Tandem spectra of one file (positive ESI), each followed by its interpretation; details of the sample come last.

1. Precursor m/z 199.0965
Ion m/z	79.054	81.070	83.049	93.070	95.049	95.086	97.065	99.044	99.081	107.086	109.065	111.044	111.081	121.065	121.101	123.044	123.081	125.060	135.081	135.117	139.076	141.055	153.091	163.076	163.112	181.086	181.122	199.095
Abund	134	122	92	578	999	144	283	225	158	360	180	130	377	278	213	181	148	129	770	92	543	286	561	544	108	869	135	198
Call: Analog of Hydroxyphenyllactic acid (O=C(O)C(O)Cc1ccc(O)cc1); mass difference +16.0313, +CH4. Ion C10H15O4+, neutral C10H14O4. The link is tentative. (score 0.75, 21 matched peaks). Retention 0.9 min.
Peaks: m/z 79.054 C6H7+; m/z 81.070 C6H9+; m/z 93.070 C7H9+; m/z 95.049 C6H7O+; m/z 95.086 C7H11+; m/z 97.065 C6H9O+; m/z 107.086 C8H11+ (C2H4O4 lost); m/z 109.065 C7H9O+ (C3H6O3 lost); m/z 111.081 C7H11O+ (C3H4O3 lost); m/z 121.065 C8H9O+ (C2H6O3 lost); m/z 123.044 C7H7O2+ (C3H8O2 lost); m/z 123.081 C8H11O+ (C2H4O3 lost); m/z 135.081 C9H11O+ (CH2O2 + H2O lost); m/z 139.076 C8H11O2+ (C2H4O2 lost); m/z 153.091 C9H13O2+ (CH2O2 lost); m/z 163.076 C10H11O2+ (2 H2O lost); m/z 181.086 C10H13O3+ (H2O lost); m/z 199.095 precursor

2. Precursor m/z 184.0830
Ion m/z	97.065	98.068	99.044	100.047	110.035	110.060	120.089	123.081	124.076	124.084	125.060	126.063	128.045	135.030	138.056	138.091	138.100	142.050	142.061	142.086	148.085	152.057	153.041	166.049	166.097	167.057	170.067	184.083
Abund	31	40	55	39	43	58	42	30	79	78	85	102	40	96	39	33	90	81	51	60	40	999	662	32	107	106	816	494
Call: Ion C6H10N5O2+, likely [M+H]+ of C6H9N5O2; structure open. Retention 1.2 min.
Peaks: m/z 110.035 C4H4N3O+ (C2H6N2O lost); m/z 128.045 C4H6N3O2+ (C2H4N2 lost); m/z 135.030 C5H3N4O+ (CH7NO lost); m/z 142.061 C5H8N3O2+ (CH2N2 lost); m/z 152.057 C5H6N5O+ (CH4O lost); m/z 153.041 C5H5N4O2+ (CH5N lost); m/z 167.057 C6H7N4O2+ (NH3 lost); m/z 170.067 C5H8N5O2+ (CH2 lost); m/z 184.083 precursor

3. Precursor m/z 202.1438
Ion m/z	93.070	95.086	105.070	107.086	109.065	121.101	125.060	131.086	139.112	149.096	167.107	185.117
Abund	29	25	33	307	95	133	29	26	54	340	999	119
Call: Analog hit: gamma-Decalactone | CCCCCCC1CCC(=O)O1 | [M+NH4]+ | delta +13.9793 | +O -H2. So [M+NH4]+ of C10H16O3. Treat the relationship as a lead only. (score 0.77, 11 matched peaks). Retention 4.5 min.
Peaks: m/z 93.070 C7H9+; m/z 95.086 C7H11+; m/z 107.086 C8H11+ (C2H9NO3 lost); m/z 109.065 C7H9O+ (C3H11NO2 lost); m/z 125.060 C7H9O2+ (C3H11NO lost); m/z 149.096 C10H13O+ (2 H2O + NH3 lost); m/z 167.107 C10H15O2+ (H2O + NH3 lost); m/z 185.117 C10H17O3+ (NH3 lost)

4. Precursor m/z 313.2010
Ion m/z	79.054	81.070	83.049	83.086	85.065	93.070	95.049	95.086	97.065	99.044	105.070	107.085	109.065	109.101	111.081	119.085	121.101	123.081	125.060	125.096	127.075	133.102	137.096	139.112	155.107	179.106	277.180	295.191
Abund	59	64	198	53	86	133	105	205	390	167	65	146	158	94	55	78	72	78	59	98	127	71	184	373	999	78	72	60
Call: Composition C17H29O5+; not identified further. Retention 6.8 min.
Peaks: m/z 79.054 C6H7+; m/z 81.070 C6H9+; m/z 83.049 C5H7O+; m/z 83.086 C6H11+; m/z 85.065 C5H9O+; m/z 93.070 C7H9+; m/z 95.049 C6H7O+; m/z 95.086 C7H11+; m/z 97.065 C6H9O+; m/z 99.044 C5H7O2+; m/z 105.070 C8H9+; m/z 107.085 C8H11+; m/z 109.065 C7H9O+; m/z 109.101 C8H13+; m/z 111.081 C7H11O+; m/z 119.085 C9H11+; m/z 121.101 C9H13+; m/z 123.081 C8H11O+; m/z 125.060 C7H9O2+; m/z 125.096 C8H13O+; m/z 127.075 C7H11O2+; m/z 133.102 C10H13+; m/z 137.096 C9H13O+; m/z 139.112 C9H15O+; m/z 155.107 C9H15O2+; m/z 179.106 C11H15O2+; m/z 277.180 C17H25O3+ (2 H2O lost); m/z 295.191 C17H27O4+ (H2O lost)

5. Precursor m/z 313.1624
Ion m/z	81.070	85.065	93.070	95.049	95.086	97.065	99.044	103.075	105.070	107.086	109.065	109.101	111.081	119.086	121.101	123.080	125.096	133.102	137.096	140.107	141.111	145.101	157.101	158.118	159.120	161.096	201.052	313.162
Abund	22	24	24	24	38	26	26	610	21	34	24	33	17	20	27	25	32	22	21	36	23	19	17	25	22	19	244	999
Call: Ion C14H26NaO6+, likely [M+Na]+ of C14H26O6; structure open. This ion alone may not settle the call. Retention 7.2 min.
Peaks: m/z 95.086 C7H11+; m/z 97.065 C6H9O+; m/z 99.044 C5H7O2+; m/z 103.075 C5H11O2+; m/z 107.086 C8H11+; m/z 109.101 C8H13+; m/z 121.101 C9H13+; m/z 123.080 C8H11O+; m/z 125.096 C8H13O+; m/z 313.162 precursor

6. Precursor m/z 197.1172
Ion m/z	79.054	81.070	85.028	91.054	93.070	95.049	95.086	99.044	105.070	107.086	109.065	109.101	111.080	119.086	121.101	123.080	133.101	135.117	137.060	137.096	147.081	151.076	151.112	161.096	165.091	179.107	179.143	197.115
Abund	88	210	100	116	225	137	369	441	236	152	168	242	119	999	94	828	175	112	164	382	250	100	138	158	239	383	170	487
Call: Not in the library, but it fragments like Methyl jasmonate (CCC=CCC1C(=O)CCC1CC(=O)OC) offset by -28.0313 = -C2H4. Formula C11H16O3, [M+H]+. The formula is firmer than the structure. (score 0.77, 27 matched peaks). Retention 7.2 min.
Peaks: m/z 79.054 C6H7+; m/z 81.070 C6H9+; m/z 91.054 C7H7+; m/z 93.070 C7H9+; m/z 95.049 C6H7O+; m/z 95.086 C7H11+; m/z 105.070 C8H9+ (C3H8O3 lost); m/z 107.086 C8H11+ (C3H6O3 lost); m/z 109.065 C7H9O+ (C4H8O2 lost); m/z 109.101 C8H13+ (C3H4O3 lost); m/z 111.080 C7H11O+ (C4H6O2 lost); m/z 119.086 C9H11+ (C2H6O3 lost); m/z 121.101 C9H13+ (C2H4O3 lost); m/z 123.080 C8H11O+ (C3H6O2 lost); m/z 133.101 C10H13+ (CH2O2 + H2O lost); m/z 137.060 C8H9O2+ (C3H8O lost); m/z 137.096 C9H13O+ (C2H4O2 lost); m/z 147.081 C10H11O+ (CH6O2 lost); m/z 151.076 C9H11O2+ (C2H6O lost); m/z 151.112 C10H15O+ (CH2O2 lost); m/z 161.096 C11H13O+ (2 H2O lost); m/z 165.091 C10H13O2+ (CH4O lost); m/z 179.107 C11H15O2+ (H2O lost)

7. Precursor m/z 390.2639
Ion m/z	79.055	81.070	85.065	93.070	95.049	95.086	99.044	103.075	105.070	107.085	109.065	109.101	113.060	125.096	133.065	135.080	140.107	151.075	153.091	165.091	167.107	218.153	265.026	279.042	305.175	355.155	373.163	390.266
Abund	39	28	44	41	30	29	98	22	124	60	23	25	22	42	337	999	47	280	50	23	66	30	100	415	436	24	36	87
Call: Composition C23H36NO4+; not identified further. Retention 7.3 min.
Peaks: m/z 85.065 C5H9O+; m/z 93.070 C7H9+; m/z 99.044 C5H7O2+; m/z 105.070 C8H9+; m/z 107.085 C8H11+; m/z 125.096 C8H13O+; m/z 133.065 C9H9O+; m/z 135.080 C9H11O+; m/z 140.107 C8H14NO+; m/z 151.075 C9H11O2+; m/z 153.091 C9H13O2+; m/z 167.107 C10H15O2+; m/z 305.175 C18H25O4+ (C5H11N lost); m/z 390.266 precursor

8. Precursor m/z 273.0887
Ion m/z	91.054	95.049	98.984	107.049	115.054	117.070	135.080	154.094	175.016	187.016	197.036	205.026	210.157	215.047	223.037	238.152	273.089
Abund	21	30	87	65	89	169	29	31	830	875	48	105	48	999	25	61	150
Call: Composition C14H18KO3+; not identified further. This ion alone may not settle the call. Retention 7.4 min.
Peaks: m/z 98.984 C2H4KO2+; m/z 107.049 C7H7O+; m/z 115.054 C9H7+; m/z 117.070 C9H9+; m/z 175.016 C8H8KO2+ (C6H10O lost); m/z 187.016 C9H8KO2+ (C5H10O lost); m/z 197.036 C11H10KO+ (C3H8O2 lost); m/z 205.026 C9H10KO3+ (C5H8 lost); m/z 215.047 C11H12KO2+ (C3H6O lost); m/z 273.089 precursor

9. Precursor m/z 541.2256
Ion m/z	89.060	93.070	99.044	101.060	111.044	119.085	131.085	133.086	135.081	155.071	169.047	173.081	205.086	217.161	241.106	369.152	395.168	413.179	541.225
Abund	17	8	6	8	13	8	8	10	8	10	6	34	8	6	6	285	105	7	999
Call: Ion C24H38NaO12+, likely [M+Na]+ of C24H38O12; structure open. Class: Carboxylic acids and derivatives. Retention 8.2 min.
Candidates for C24H38O12 [M+Na]+, with the chance of each: 15% O=C(O)CCCCC(=O)OCCOC(=O)CCCCCCC(=O)OCCOC(=O)CCCCC(=O)O (in silico); 85% none of these
Peaks: m/z 89.060 C4H9O2+; m/z 111.044 C6H7O2+; m/z 173.081 C8H13O4+; m/z 369.152 C16H26NaO8+; m/z 395.168 C18H28NaO8+; m/z 541.225 precursor

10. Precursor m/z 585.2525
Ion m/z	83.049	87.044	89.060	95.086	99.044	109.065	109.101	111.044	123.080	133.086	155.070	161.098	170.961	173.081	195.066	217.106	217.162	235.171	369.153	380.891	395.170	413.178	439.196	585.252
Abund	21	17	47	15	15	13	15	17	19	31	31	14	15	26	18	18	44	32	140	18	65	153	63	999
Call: Ion C26H42NaO13+, likely [M+Na]+ of C26H42O13; structure open. Retention 8.2 min.
Peaks: m/z 83.049 C5H7O+; m/z 87.044 C4H7O2+; m/z 89.060 C4H9O2+; m/z 95.086 C7H11+; m/z 99.044 C5H7O2+; m/z 109.065 C7H9O+; m/z 109.101 C8H13+; m/z 111.044 C6H7O2+; m/z 123.080 C8H11O+; m/z 133.086 C6H13O3+; m/z 155.070 C8H11O3+; m/z 173.081 C8H13O4+; m/z 195.066 C10H11O4+; m/z 217.106 C10H17O5+; m/z 395.170 C20H27O8+; m/z 413.178 C18H30NaO9+; m/z 585.252 precursor

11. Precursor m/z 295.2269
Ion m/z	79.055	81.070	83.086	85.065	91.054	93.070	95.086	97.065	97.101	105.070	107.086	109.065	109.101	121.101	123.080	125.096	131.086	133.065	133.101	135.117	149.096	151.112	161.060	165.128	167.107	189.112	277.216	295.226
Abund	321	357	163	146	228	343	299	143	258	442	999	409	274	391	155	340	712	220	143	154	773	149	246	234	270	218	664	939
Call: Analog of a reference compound (CC1=C(CCC(C)CC(=O)O)C2(C)CCCC(C)(C)C2C(=O)C1); mass difference -26.0157, -C2H2. Ion C18H31O3+, neutral C18H30O3. Treat the relationship as a lead only. Retention 8.4 min.
Peaks: m/z 79.055 C6H7+; m/z 81.070 C6H9+; m/z 83.086 C6H11+; m/z 91.054 C7H7+; m/z 93.070 C7H9+; m/z 95.086 C7H11+; m/z 97.065 C6H9O+; m/z 97.101 C7H13+; m/z 105.070 C8H9+; m/z 107.086 C8H11+; m/z 109.065 C7H9O+; m/z 109.101 C8H13+; m/z 121.101 C9H13+; m/z 123.080 C8H11O+; m/z 125.096 C8H13O+; m/z 131.086 C10H11+; m/z 133.101 C10H13+; m/z 135.117 C10H15+; m/z 149.096 C10H13O+; m/z 151.112 C10H15O+; m/z 165.128 C11H17O+; m/z 167.107 C10H15O2+; m/z 277.216 C18H29O2+ (H2O lost); m/z 295.226 precursor

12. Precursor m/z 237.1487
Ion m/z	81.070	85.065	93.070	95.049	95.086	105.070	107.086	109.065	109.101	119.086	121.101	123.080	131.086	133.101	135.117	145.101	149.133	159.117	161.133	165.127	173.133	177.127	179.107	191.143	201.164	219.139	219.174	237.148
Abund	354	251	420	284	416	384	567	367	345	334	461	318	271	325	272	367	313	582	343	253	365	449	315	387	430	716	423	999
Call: Level 3: related to the [M+H]+ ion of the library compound, CC1=C(CCC(C)CC(=O)O)C2(C)CCCC(C)(C)C2C(=O)C1, with -C6H12 (-84.0939 Da). Ion C14H21O3+, neutral C14H20O3. The scaffold is a hypothesis. Retention 8.5 min.
Peaks: m/z 81.070 C6H9+; m/z 93.070 C7H9+; m/z 95.049 C6H7O+; m/z 95.086 C7H11+; m/z 105.070 C8H9+; m/z 107.086 C8H11+; m/z 109.065 C7H9O+; m/z 109.101 C8H13+; m/z 119.086 C9H11+; m/z 121.101 C9H13+; m/z 123.080 C8H11O+; m/z 131.086 C10H11+; m/z 133.101 C10H13+; m/z 135.117 C10H15+; m/z 145.101 C11H13+ (C3H8O3 lost); m/z 149.133 C11H17+ (C3H4O3 lost); m/z 159.117 C12H15+ (C2H6O3 lost); m/z 161.133 C12H17+ (C2H4O3 lost); m/z 165.127 C11H17O+ (C3H4O2 lost); m/z 173.133 C13H17+ (CH2O2 + H2O lost); m/z 177.127 C12H17O+ (C2H4O2 lost); m/z 179.107 C11H15O2+ (C3H6O lost); m/z 191.143 C13H19O+ (CH2O2 lost); m/z 219.139 C14H19O2+ (H2O lost); m/z 237.148 precursor

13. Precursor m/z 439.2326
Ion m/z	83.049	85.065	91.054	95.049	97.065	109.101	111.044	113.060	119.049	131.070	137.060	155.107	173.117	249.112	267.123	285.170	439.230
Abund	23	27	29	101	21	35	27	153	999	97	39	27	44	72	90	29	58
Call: Ion formula probably C23H35O8+. Retention 8.7 min.
Peaks: m/z 95.049 C6H7O+; m/z 113.060 C6H9O2+; m/z 119.049 C8H7O+; m/z 131.070 C6H11O3+; m/z 173.117 C9H17O3+; m/z 249.112 C14H17O4+; m/z 267.123 C14H19O5+; m/z 439.230 precursor

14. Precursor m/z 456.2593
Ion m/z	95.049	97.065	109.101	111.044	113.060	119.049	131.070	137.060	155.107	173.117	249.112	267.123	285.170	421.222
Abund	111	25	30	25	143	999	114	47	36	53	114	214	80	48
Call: Ion C23H38NO8+, likely [M+NH4]+ of C23H34O8; structure open. Retention 8.7 min.
Peaks: m/z 95.049 C6H7O+; m/z 113.060 C6H9O2+; m/z 119.049 C8H7O+; m/z 131.070 C6H11O3+; m/z 137.060 C8H9O2+; m/z 173.117 C9H17O3+; m/z 249.112 C14H17O4+; m/z 267.123 C14H19O5+; m/z 285.170 C15H25O5+; m/z 421.222 C23H33O7+ (H2O + NH3 lost)

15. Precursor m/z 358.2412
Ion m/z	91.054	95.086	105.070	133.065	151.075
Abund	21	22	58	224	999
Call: C19H36NO3S+ fits the precursor and fragments; [M+H]+ of C19H35NO3S. Structure not assigned. Retention 9.3 min.
Peaks: m/z 105.070 C8H9+; m/z 133.065 C9H9O+; m/z 151.075 C9H11O2+

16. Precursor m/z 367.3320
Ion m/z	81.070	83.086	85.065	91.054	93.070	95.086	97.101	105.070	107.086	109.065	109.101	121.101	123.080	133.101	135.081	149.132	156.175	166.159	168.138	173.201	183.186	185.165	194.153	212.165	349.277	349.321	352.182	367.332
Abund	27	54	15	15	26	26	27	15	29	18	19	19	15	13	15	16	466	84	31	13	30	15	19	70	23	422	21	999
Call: Composition C22H43N2O2+; not identified further. Retention 9.5 min.
Peaks: m/z 81.070 C6H9+; m/z 83.086 C6H11+; m/z 93.070 C7H9+; m/z 95.086 C7H11+; m/z 97.101 C7H13+; m/z 107.086 C8H11+; m/z 109.101 C8H13+; m/z 121.101 C9H13+; m/z 156.175 C10H22N+; m/z 166.159 C11H20N+; m/z 168.138 C10H18NO+; m/z 183.186 C11H23N2+; m/z 194.153 C12H20NO+; m/z 212.165 C12H22NO2+; m/z 349.321 C22H41N2O+ (H2O lost); m/z 367.332 precursor

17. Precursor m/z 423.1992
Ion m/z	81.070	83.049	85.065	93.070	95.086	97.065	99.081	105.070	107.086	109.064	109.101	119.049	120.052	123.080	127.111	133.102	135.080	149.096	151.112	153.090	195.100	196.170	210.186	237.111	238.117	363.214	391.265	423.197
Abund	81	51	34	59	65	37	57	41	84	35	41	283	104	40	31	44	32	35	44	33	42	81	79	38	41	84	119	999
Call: Ion C20H32NaO8+, likely [M+Na]+ of C20H32O8; structure open. This ion alone may not settle the call. Retention 9.6 min.
Peaks: m/z 81.070 C6H9+; m/z 83.049 C5H7O+; m/z 85.065 C5H9O+; m/z 93.070 C7H9+; m/z 95.086 C7H11+; m/z 97.065 C6H9O+; m/z 99.081 C6H11O+; m/z 105.070 C8H9+; m/z 107.086 C8H11+; m/z 109.064 C7H9O+; m/z 109.101 C8H13+; m/z 119.049 C8H7O+; m/z 123.080 C8H11O+; m/z 127.111 C8H15O+; m/z 133.102 C10H13+; m/z 135.080 C9H11O+; m/z 149.096 C10H13O+; m/z 151.112 C10H15O+; m/z 153.090 C9H13O2+; m/z 195.100 C9H16NaO3+; m/z 423.197 precursor

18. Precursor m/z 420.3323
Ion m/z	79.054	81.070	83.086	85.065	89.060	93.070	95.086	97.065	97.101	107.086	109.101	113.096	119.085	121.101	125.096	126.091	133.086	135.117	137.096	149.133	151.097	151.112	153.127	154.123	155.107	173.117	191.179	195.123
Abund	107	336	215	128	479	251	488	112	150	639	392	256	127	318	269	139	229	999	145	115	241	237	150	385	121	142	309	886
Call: Not annotated. Retention 9.8 min.

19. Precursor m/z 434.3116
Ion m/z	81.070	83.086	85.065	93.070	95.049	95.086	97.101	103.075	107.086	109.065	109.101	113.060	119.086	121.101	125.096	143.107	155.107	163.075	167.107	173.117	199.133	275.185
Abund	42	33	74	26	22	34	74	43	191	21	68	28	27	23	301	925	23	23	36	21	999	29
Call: Ion C22H44NO7+, likely [M+NH4]+ of C22H40O7; structure open. Retention 9.9 min.
Peaks: m/z 81.070 C6H9+; m/z 85.065 C5H9O+; m/z 97.101 C7H13+; m/z 103.075 C5H11O2+; m/z 107.086 C8H11+; m/z 109.101 C8H13+; m/z 125.096 C8H13O+; m/z 143.107 C8H15O2+; m/z 199.133 C11H19O3+

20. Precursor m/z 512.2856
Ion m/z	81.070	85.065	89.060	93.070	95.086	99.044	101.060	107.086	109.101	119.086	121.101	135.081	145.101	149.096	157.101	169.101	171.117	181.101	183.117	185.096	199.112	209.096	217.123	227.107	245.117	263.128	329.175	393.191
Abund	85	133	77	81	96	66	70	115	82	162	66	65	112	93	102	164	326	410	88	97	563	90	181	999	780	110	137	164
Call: Ion C26H42NO9+, likely [M+NH4]+ of C26H38O9; structure open. Retention 10.0 min.
Peaks: m/z 81.070 C6H9+; m/z 85.065 C5H9O+; m/z 89.060 C4H9O2+; m/z 93.070 C7H9+; m/z 95.086 C7H11+; m/z 99.044 C5H7O2+; m/z 101.060 C5H9O2+; m/z 107.086 C8H11+; m/z 109.101 C8H13+; m/z 119.086 C9H11+; m/z 121.101 C9H13+; m/z 135.081 C9H11O+; m/z 145.101 C11H13+; m/z 149.096 C10H13O+; m/z 157.101 C12H13+; m/z 169.101 C13H13+; m/z 171.117 C13H15+; m/z 181.101 C14H13+; m/z 183.117 C14H15+; m/z 185.096 C13H13O+; m/z 199.112 C14H15O+; m/z 209.096 C15H13O+; m/z 217.123 C14H17O2+; m/z 227.107 C15H15O2+; m/z 245.117 C15H17O3+; m/z 263.128 C15H19O4+; m/z 393.191 C21H29O7+

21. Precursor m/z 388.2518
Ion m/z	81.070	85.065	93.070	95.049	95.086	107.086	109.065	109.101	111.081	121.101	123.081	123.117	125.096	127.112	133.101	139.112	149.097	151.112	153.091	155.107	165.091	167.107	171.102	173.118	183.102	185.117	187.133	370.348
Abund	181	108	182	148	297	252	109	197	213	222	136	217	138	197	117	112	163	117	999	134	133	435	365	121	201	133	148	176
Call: Ion C20H38NO4S+; neutral C20H37NO4S, RDBE 3; structure open. Retention 10.2 min.
Peaks: m/z 81.070 C6H9+; m/z 85.065 C5H9O+; m/z 93.070 C7H9+; m/z 95.049 C6H7O+; m/z 95.086 C7H11+; m/z 107.086 C8H11+; m/z 109.065 C7H9O+; m/z 109.101 C8H13+; m/z 111.081 C7H11O+; m/z 121.101 C9H13+; m/z 123.081 C8H11O+; m/z 123.117 C9H15+; m/z 125.096 C8H13O+; m/z 127.112 C8H15O+; m/z 133.101 C10H13+; m/z 139.112 C9H15O+; m/z 149.097 C10H13O+; m/z 151.112 C10H15O+; m/z 153.091 C9H13O2+; m/z 155.107 C9H15O2+; m/z 165.091 C10H13O2+; m/z 167.107 C10H15O2+; m/z 171.102 C9H15O3+; m/z 173.118 C9H17O3+; m/z 183.102 C10H15O3+; m/z 185.117 C10H17O3+; m/z 187.133 C10H19O3+

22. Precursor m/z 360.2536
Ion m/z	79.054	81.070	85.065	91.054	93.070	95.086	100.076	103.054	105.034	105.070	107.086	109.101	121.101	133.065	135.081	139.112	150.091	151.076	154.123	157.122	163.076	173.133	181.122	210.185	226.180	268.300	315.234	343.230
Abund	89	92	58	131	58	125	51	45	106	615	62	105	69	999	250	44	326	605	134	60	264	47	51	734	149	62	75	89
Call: Composition C22H34NO3+; not identified further. Retention 10.6 min.
Peaks: m/z 79.054 C6H7+; m/z 81.070 C6H9+; m/z 85.065 C5H9O+; m/z 91.054 C7H7+; m/z 93.070 C7H9+; m/z 95.086 C7H11+; m/z 100.076 C5H10NO+; m/z 103.054 C8H7+; m/z 105.034 C7H5O+; m/z 105.070 C8H9+; m/z 107.086 C8H11+; m/z 109.101 C8H13+; m/z 121.101 C9H13+; m/z 133.065 C9H9O+; m/z 135.081 C9H11O+; m/z 139.112 C9H15O+; m/z 150.091 C9H12NO+; m/z 151.076 C9H11O2+; m/z 154.123 C9H16NO+; m/z 157.122 C9H17O2+; m/z 163.076 C10H11O2+; m/z 173.133 C13H17+; m/z 181.122 C11H17O2+; m/z 210.185 C13H24NO+; m/z 226.180 C13H24NO2+

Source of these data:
Source given for the study: environmental samples
Mass spectrometer: Q Exactive
Study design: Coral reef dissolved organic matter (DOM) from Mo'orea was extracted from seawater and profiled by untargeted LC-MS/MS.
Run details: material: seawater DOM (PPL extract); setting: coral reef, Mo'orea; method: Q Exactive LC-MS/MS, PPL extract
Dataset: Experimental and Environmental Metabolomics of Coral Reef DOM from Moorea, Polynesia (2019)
